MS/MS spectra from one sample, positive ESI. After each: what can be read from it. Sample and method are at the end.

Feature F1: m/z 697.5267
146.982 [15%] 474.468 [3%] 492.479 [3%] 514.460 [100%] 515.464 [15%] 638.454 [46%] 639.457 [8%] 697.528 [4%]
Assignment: [M+Na]+ of SM 32:1;O2, C37H75N2O6P. Eluted at 15.9 min.
Peak formulas, by exact mass: 697.528 C37H75N2NaO6P+ precursor; 638.454 C34H66NNaO6P+ loss of C3H9N; 514.460 C32H61NNaO2+; 146.982 C2H5NaO4P+

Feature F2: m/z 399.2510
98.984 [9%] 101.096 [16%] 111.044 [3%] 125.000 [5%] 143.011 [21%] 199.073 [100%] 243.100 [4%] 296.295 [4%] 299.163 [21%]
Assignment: Level 3: C18H39O7P | [M+H]+ | Tri(butoxyethyl)phosphate or isomer | O(CCOCCCC)P(=O)(OCCOCCCC)OCCOCCCC. Class: Organic acids and derivatives > Organic phosphoric acids and derivatives. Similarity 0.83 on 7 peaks. Eluted at 15.9 min.
Peak formulas, by exact mass: 299.163 C12H28O6P+; 243.100 C8H20O6P+; 199.073 C6H16O5P+; 143.011 C2H8O5P+; 125.000 C2H6O4P+; 101.096 C6H13O+; 98.984 H4O4P+

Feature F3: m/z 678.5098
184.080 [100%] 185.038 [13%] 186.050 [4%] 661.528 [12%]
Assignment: Unknown. Eluted at 16.0 min.

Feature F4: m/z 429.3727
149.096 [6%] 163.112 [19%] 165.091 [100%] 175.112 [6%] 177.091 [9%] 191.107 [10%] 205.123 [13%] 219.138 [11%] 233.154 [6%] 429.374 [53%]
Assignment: The ion is C29H49O2+. Likely class: Prenol lipids. Eluted at 16.0 min.
Peak formulas, by exact mass: 429.374 C29H49O2+ precursor; 233.154 C15H21O2+; 219.138 C14H19O2+; 205.123 C13H17O2+; 191.107 C12H15O2+; 177.091 C11H13O2+; 175.112 C12H15O+; 165.091 C10H13O2+; 163.112 C11H15O+; 149.096 C10H13O+

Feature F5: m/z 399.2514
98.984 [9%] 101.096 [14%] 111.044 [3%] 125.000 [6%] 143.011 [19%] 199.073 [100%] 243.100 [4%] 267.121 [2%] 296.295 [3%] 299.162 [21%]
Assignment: Level 3: C18H39O7P | [M+H]+ | Tri(butoxyethyl)phosphate or isomer | CCCCOCCOP(=O)(OCCOCCCC)OCCOCCCC. Belongs to Organic acids and derivatives / Organic phosphoric acids and derivatives. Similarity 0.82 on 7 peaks. Eluted at 16.1 min.
Peak formulas, by exact mass: 299.162 C12H28O6P+; 243.100 C8H20O6P+; 199.073 C6H16O5P+; 143.011 C2H8O5P+; 125.000 C2H6O4P+; 101.096 C6H13O+; 98.984 H4O4P+

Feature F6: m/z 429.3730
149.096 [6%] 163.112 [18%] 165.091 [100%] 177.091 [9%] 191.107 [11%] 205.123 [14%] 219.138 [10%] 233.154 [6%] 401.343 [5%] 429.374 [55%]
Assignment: The ion is C29H49O2+. Likely class: Prenol lipids. Eluted at 16.2 min.
Peak formulas, by exact mass: 429.374 C29H49O2+ precursor; 401.343 C27H45O2+ loss of C2H4; 233.154 C15H21O2+; 219.138 C14H19O2+; 205.123 C13H17O2+; 191.107 C12H15O2+; 177.091 C11H13O2+; 165.091 C10H13O2+; 163.112 C11H15O+; 149.096 C10H13O+

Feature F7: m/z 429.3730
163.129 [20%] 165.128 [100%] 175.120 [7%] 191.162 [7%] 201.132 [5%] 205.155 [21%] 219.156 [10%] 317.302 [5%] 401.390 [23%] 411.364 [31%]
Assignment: The ion is C29H49O2+. Eluted at 16.2 min.
Peak formulas, by exact mass: 411.364 C29H47O+ loss of H2O; 165.128 C11H17O+

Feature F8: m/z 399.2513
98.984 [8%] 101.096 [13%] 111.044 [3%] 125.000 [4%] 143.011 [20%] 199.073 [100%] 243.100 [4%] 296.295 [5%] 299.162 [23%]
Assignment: C18H39O7P, [M+H]+: Tri(butoxyethyl)phosphate or an isomer (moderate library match). CCCCOCCOP(=O)(OCCOCCCC)OCCOCCCC. Compound class: Organic acids and derivatives > Organic phosphoric acids and derivatives. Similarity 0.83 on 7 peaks. Eluted at 16.3 min.
Peak formulas, by exact mass: 299.162 C12H28O6P+; 243.100 C8H20O6P+; 199.073 C6H16O5P+; 143.011 C2H8O5P+; 125.000 C2H6O4P+; 101.096 C6H13O+; 98.984 H4O4P+

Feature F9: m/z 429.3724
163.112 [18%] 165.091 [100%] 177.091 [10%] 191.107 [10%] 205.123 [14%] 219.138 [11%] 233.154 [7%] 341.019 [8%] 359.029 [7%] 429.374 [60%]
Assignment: The ion is C29H49O2+. Likely class: Prenol lipids. Eluted at 16.3 min.
Peak formulas, by exact mass: 429.374 C29H49O2+ precursor; 233.154 C15H21O2+; 219.138 C14H19O2+; 205.123 C13H17O2+; 191.107 C12H15O2+; 177.091 C11H13O2+; 165.091 C10H13O2+; 163.112 C11H15O+

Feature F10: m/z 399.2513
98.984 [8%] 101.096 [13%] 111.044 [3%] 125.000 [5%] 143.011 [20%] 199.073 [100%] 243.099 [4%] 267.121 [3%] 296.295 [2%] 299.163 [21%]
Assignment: Tentative: Tri(butoxyethyl)phosphate (C18H39O7P, [M+H]+), CCCCOCCOP(=O)(OCCOCCCC)OCCOCCCC, or a close isomer. Belongs to Organic acids and derivatives / Organic phosphoric acids and derivatives. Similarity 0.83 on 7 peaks. Eluted at 16.6 min.
Peak formulas, by exact mass: 299.163 C12H28O6P+; 243.099 C8H20O6P+; 199.073 C6H16O5P+; 143.011 C2H8O5P+; 125.000 C2H6O4P+; 101.096 C6H13O+; 98.984 H4O4P+

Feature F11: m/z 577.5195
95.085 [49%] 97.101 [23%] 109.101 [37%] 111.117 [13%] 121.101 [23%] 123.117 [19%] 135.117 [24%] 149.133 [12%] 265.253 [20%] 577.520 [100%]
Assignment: The ion is C37H69O4+. Likely class: Glycerolipids. Eluted at 16.9 min.
Peak formulas, by exact mass: 577.520 C37H69O4+ precursor; 265.253 C18H33O+; 149.133 C11H17+; 135.117 C10H15+; 123.117 C9H15+; 121.101 C9H13+; 111.117 C8H15+; 109.101 C8H13+; 97.101 C7H13+; 95.085 C7H11+

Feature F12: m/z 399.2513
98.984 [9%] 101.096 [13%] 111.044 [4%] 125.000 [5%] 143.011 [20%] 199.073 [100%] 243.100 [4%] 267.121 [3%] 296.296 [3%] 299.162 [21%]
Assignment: C18H39O7P, [M+H]+: Tri(butoxyethyl)phosphate or an isomer (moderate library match). C(C)CCOCCOP(=O)(OCCOCCCC)OCCOCCCC. Class: Organic acids and derivatives > Organic phosphoric acids and derivatives. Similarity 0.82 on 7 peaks. Eluted at 16.9 min.
Peak formulas, by exact mass: 299.162 C12H28O6P+; 243.100 C8H20O6P+; 199.073 C6H16O5P+; 143.011 C2H8O5P+; 125.000 C2H6O4P+; 101.096 C6H13O+; 98.984 H4O4P+

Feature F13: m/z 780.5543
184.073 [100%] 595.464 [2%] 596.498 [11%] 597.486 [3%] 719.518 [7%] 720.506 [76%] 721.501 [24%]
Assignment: Lipid: PC 36:5 (C44H78NO8P, [M+H]+). Eluted at 17.0 min.
Peak formulas, by exact mass: 184.073 C5H15NO4P+

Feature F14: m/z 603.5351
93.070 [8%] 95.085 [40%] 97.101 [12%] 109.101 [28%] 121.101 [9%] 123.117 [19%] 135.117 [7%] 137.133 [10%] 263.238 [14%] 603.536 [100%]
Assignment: Ion C39H71O4+, likely [M+H-H2O]+ of C39H72O5; structure open. Likely class: Glycerolipids. Eluted at 17.3 min.
Peak formulas, by exact mass: 603.536 C39H71O4+ precursor; 263.238 C18H31O+; 137.133 C10H17+; 135.117 C10H15+; 123.117 C9H15+; 121.101 C9H13+; 109.101 C8H13+; 97.101 C7H13+; 95.085 C7H11+; 93.070 C7H9+

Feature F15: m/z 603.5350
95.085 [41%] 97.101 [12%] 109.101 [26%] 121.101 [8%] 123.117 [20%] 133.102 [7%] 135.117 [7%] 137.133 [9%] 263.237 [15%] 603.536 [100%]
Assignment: Ion C39H71O4+, likely [M+H-H2O]+ of C39H72O5; structure open. Likely class: Glycerolipids. Eluted at 17.4 min.
Peak formulas, by exact mass: 603.536 C39H71O4+ precursor; 263.237 C18H31O+; 137.133 C10H17+; 135.117 C10H15+; 133.102 C10H13+; 123.117 C9H15+; 121.101 C9H13+; 109.101 C8H13+; 97.101 C7H13+; 95.085 C7H11+

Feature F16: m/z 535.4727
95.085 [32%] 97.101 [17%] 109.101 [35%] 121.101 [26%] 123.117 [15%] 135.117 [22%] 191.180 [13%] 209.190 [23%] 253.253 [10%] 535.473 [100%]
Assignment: The ion is C34H63O4+. Likely class: Glycerolipids. Eluted at 18.0 min.
Peak formulas, by exact mass: 535.473 C34H63O4+ precursor; 253.253 C17H33O+; 209.190 C14H25O+; 191.180 C14H23+; 135.117 C10H15+; 123.117 C9H15+; 121.101 C9H13+; 109.101 C8H13+; 97.101 C7H13+; 95.085 C7H11+

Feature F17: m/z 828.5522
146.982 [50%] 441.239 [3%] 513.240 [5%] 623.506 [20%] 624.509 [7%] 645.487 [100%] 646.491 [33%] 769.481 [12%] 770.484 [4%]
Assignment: Ion C46H80NNaO8P+, likely [M+Na]+ of C46H80NO8P; structure open. Likely class: Glycerophospholipids. Eluted at 18.1 min.
Peak formulas, by exact mass: 769.481 C43H71NaO8P+ loss of C3H9N; 623.506 C41H67O4+; 513.240 C27H39NaO6P+; 146.982 C2H5NaO4P+

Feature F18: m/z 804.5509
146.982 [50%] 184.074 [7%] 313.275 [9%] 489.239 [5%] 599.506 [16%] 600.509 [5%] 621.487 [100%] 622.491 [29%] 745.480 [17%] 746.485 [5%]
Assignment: Ion C44H80NNaO8P+, likely [M+Na]+ of C44H80NO8P; structure open. Likely class: Glycerophospholipids. Eluted at 18.6 min.
Peak formulas, by exact mass: 745.480 C41H71NaO8P+ loss of C3H9N; 599.506 C39H67O4+; 489.239 C25H39NaO6P+; 313.275 C19H37O3+; 146.982 C2H5NaO4P+

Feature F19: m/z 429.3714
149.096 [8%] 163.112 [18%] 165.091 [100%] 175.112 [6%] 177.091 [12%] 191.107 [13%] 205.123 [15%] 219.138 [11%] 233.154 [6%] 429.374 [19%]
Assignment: The ion is C29H49O2+. Likely class: Prenol lipids. Eluted at 19.0 min.
Peak formulas, by exact mass: 429.374 C29H49O2+ precursor; 233.154 C15H21O2+; 219.138 C14H19O2+; 205.123 C13H17O2+; 191.107 C12H15O2+; 177.091 C11H13O2+; 175.112 C12H15O+; 165.091 C10H13O2+; 163.112 C11H15O+; 149.096 C10H13O+
Possible structures (probability): Cc1c(C)c2c(c(C)c1O)C=CC(C)(CCCC(C)CCCC(C)CCCC(C)C)O2 as [M+H]+, p=12%; Tocopherylquinone, CC1=C(C)C(=O)C(CCC(C)(O)CCCC(C)CCCC(C)CCCC(C)C)=C(C)C1=O as [M+H-H2O]+, p=9%; Cc1c(C)c2c(c(C)c1O)CCC(C)(CCCC(C)CCCC(C)CCCC(C)(C)O)O2 as [M+H-H2O]+, p=4%; 13-hydroxy-alpha-tocopherol, Cc1c(C)c2c(c(C)c1O)CCC(C)(CCCC(C)CCCC(C)CCCC(C)CO)O2 as [M+H-H2O]+, p=3%; none of these, p=72%

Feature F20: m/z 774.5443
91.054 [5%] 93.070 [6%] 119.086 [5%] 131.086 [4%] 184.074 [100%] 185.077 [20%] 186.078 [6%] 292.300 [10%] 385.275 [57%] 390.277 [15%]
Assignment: The ion is C45H77NO7P+. Likely class: Glycerophospholipids. Eluted at 19.9 min.
Peak formulas, by exact mass: 390.277 C20H41NO4P+; 385.275 C25H37O3+; 292.300 C20H38N+; 184.074 C5H15NO4P+; 131.086 C10H11+; 119.086 C9H11+; 93.070 C7H9+; 91.054 C7H7+

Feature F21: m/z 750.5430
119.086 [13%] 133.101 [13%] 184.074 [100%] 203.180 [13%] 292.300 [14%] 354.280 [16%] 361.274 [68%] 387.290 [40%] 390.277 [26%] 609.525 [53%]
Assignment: The ion is C43H77NO7P+. Likely class: Glycerophospholipids. Eluted at 20.0 min.
Peak formulas, by exact mass: 609.525 C41H69O3+; 390.277 C20H41NO4P+; 387.290 C25H39O3+; 361.274 C23H37O3+; 354.280 C24H36NO+; 292.300 C20H38N+; 203.180 C15H23+; 184.074 C5H15NO4P+; 133.101 C10H13+; 119.086 C9H11+

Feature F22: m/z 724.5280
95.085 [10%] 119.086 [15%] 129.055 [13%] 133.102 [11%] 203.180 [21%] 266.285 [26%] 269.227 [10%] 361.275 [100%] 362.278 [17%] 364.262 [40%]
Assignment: The ion is C41H75NO7P+. Likely class: Glycerophospholipids. Eluted at 20.1 min.
Peak formulas, by exact mass: 364.262 C18H39NO4P+; 361.275 C23H37O3+; 269.227 C20H29+; 266.285 C18H36N+; 203.180 C15H23+; 133.102 C10H13+; 129.055 C6H9O3+; 119.086 C9H11+; 95.085 C7H11+

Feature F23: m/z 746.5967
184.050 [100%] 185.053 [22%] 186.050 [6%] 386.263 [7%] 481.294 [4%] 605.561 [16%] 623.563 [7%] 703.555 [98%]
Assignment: No confident match or formula. Eluted at 20.2 min.

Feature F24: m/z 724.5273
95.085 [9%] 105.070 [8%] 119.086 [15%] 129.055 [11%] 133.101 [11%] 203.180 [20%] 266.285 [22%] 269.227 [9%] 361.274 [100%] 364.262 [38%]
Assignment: The ion is C41H75NO7P+. Likely class: Glycerophospholipids. Eluted at 20.3 min.
Peak formulas, by exact mass: 364.262 C18H39NO4P+; 361.274 C23H37O3+; 269.227 C20H29+; 266.285 C18H36N+; 203.180 C15H23+; 133.101 C10H13+; 129.055 C6H9O3+; 119.086 C9H11+; 105.070 C8H9+; 95.085 C7H11+

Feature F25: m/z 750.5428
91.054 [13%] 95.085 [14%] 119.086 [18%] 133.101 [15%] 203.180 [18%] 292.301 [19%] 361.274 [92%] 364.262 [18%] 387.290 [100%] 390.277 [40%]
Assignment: The ion is C43H77NO7P+. Likely class: Glycerophospholipids. Eluted at 20.3 min.
Peak formulas, by exact mass: 390.277 C20H41NO4P+; 387.290 C25H39O3+; 364.262 C18H39NO4P+; 361.274 C23H37O3+; 292.301 C20H38N+; 203.180 C15H23+; 133.101 C10H13+; 119.086 C9H11+; 95.085 C7H11+; 91.054 C7H7+

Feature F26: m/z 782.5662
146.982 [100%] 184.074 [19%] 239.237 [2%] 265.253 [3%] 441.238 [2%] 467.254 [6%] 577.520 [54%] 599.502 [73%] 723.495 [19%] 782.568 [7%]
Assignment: [M+Na]+ of PC 34:1, C42H82NO8P. Eluted at 20.3 min.
Peak formulas, by exact mass: 782.568 C42H82NNaO8P+ precursor; 723.495 C39H73NaO8P+ loss of C3H9N; 599.502 C37H68NaO4+; 467.254 C23H41NaO6P+; 146.982 C2H5NaO4P+

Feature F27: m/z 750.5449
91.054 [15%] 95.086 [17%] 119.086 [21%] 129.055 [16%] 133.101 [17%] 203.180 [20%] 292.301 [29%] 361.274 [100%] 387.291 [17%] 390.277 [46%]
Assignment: The ion is C43H77NO7P+. Likely class: Glycerophospholipids. Eluted at 20.5 min.
Peak formulas, by exact mass: 390.277 C20H41NO4P+; 387.291 C25H39O3+; 361.274 C23H37O3+; 292.301 C20H38N+; 203.180 C15H23+; 133.101 C10H13+; 129.055 C6H9O3+; 119.086 C9H11+; 95.086 C7H11+; 91.054 C7H7+

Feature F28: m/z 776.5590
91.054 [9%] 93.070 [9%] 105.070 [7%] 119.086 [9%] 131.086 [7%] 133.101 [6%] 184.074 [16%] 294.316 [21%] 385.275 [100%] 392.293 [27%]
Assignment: The ion is C45H79NO7P+. Likely class: Glycerophospholipids. Eluted at 21.5 min.
Peak formulas, by exact mass: 392.293 C20H43NO4P+; 385.275 C25H37O3+; 294.316 C20H40N+; 184.074 C5H15NO4P+; 133.101 C10H13+; 131.086 C10H11+; 119.086 C9H11+; 105.070 C8H9+; 93.070 C7H9+; 91.054 C7H7+

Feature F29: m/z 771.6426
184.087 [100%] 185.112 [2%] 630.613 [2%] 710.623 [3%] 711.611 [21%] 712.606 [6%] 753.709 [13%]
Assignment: Unknown. Eluted at 21.5 min.

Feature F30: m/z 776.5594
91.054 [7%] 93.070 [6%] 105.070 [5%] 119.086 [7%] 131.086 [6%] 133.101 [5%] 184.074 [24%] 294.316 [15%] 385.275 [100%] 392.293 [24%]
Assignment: The ion is C45H79NO7P+. Likely class: Glycerophospholipids. Eluted at 21.6 min.
Peak formulas, by exact mass: 392.293 C20H43NO4P+; 385.275 C25H37O3+; 294.316 C20H40N+; 184.074 C5H15NO4P+; 133.101 C10H13+; 131.086 C10H11+; 119.086 C9H11+; 105.070 C8H9+; 93.070 C7H9+; 91.054 C7H7+

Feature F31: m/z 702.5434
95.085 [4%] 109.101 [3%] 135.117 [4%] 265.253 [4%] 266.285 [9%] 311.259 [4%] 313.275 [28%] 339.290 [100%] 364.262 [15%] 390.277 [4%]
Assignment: Ion C39H77NO7P+, likely [M+H]+ of C39H76NO7P; structure open. Likely class: Glycerophospholipids. Eluted at 21.8 min.
Peak formulas, by exact mass: 390.277 C20H41NO4P+; 364.262 C18H39NO4P+; 339.290 C21H39O3+; 313.275 C19H37O3+; 266.285 C18H36N+

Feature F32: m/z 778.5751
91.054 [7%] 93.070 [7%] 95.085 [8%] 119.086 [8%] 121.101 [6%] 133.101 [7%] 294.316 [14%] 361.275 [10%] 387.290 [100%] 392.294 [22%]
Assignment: The ion is C45H81NO7P+. Likely class: Glycerophospholipids. Eluted at 21.9 min.
Peak formulas, by exact mass: 392.294 C20H43NO4P+; 387.290 C25H39O3+; 361.275 C23H37O3+; 294.316 C20H40N+; 133.101 C10H13+; 121.101 C9H13+; 119.086 C9H11+; 95.085 C7H11+; 93.070 C7H9+; 91.054 C7H7+

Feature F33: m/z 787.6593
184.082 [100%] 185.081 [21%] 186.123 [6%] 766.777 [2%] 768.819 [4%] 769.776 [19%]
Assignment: No annotation. Eluted at 22.0 min.

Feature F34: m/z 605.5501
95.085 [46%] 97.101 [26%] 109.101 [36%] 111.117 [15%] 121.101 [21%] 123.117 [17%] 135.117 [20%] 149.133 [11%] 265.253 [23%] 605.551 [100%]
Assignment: The ion is C39H73O4+. Likely class: Glycerolipids. Eluted at 22.3 min.
Peak formulas, by exact mass: 605.551 C39H73O4+ precursor; 265.253 C18H33O+; 149.133 C11H17+; 135.117 C10H15+; 123.117 C9H15+; 121.101 C9H13+; 111.117 C8H15+; 109.101 C8H13+; 97.101 C7H13+; 95.085 C7H11+

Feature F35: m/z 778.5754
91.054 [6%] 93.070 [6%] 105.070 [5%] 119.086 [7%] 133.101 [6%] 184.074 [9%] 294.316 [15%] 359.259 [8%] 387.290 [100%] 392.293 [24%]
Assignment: The ion is C45H81NO7P+. Likely class: Glycerophospholipids. Eluted at 22.4 min.
Peak formulas, by exact mass: 392.293 C20H43NO4P+; 387.290 C25H39O3+; 359.259 C23H35O3+; 294.316 C20H40N+; 184.074 C5H15NO4P+; 133.101 C10H13+; 119.086 C9H11+; 105.070 C8H9+; 93.070 C7H9+; 91.054 C7H7+

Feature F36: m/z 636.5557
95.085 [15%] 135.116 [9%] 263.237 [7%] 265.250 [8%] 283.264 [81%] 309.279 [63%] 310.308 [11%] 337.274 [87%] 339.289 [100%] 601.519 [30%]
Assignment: DG 18:1_18:2, C39H70O5, [M+NH4]+; diacylglycerol by its class-specific fragments. Eluted at 22.4 min.
Peak formulas, by exact mass: 601.519 C39H69O4+ loss of H2O + NH3; 339.289 C21H39O3+; 337.274 C21H37O3+; 309.279 C20H37O2+; 283.264 C18H35O2+; 263.237 C18H31O+; 135.116 C10H15+; 95.085 C7H11+

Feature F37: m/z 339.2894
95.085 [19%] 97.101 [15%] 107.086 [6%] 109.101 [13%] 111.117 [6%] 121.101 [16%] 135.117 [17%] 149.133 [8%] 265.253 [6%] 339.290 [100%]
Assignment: The ion is C21H39O3+. Eluted at 22.6 min.
Peak formulas, by exact mass: 339.290 C21H39O3+ precursor; 265.253 C18H33O+ loss of C3H6O2; 149.133 C11H17+; 135.117 C10H15+; 121.101 C9H13+; 111.117 C8H15+; 109.101 C8H13+; 107.086 C8H11+; 97.101 C7H13+; 95.085 C7H11+

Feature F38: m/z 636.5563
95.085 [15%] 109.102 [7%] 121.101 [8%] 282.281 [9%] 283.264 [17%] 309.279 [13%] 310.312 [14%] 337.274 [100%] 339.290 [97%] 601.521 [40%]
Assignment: Head-group and chain ions give diacylglycerol: DG 18:1_18:2, C39H70O5, [M+NH4]+. Eluted at 22.6 min.
Peak formulas, by exact mass: 601.521 C39H69O4+ loss of H2O + NH3; 339.290 C21H39O3+; 337.274 C21H37O3+; 310.312 C20H40NO+; 309.279 C20H37O2+; 283.264 C18H35O2+; 121.101 C9H13+; 109.102 C8H13+; 95.085 C7H11+

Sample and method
MS platform: LTQ Velos ETD
Run type: pooled QC
Method: LC-MS/MS lipidomics positive mode
Project: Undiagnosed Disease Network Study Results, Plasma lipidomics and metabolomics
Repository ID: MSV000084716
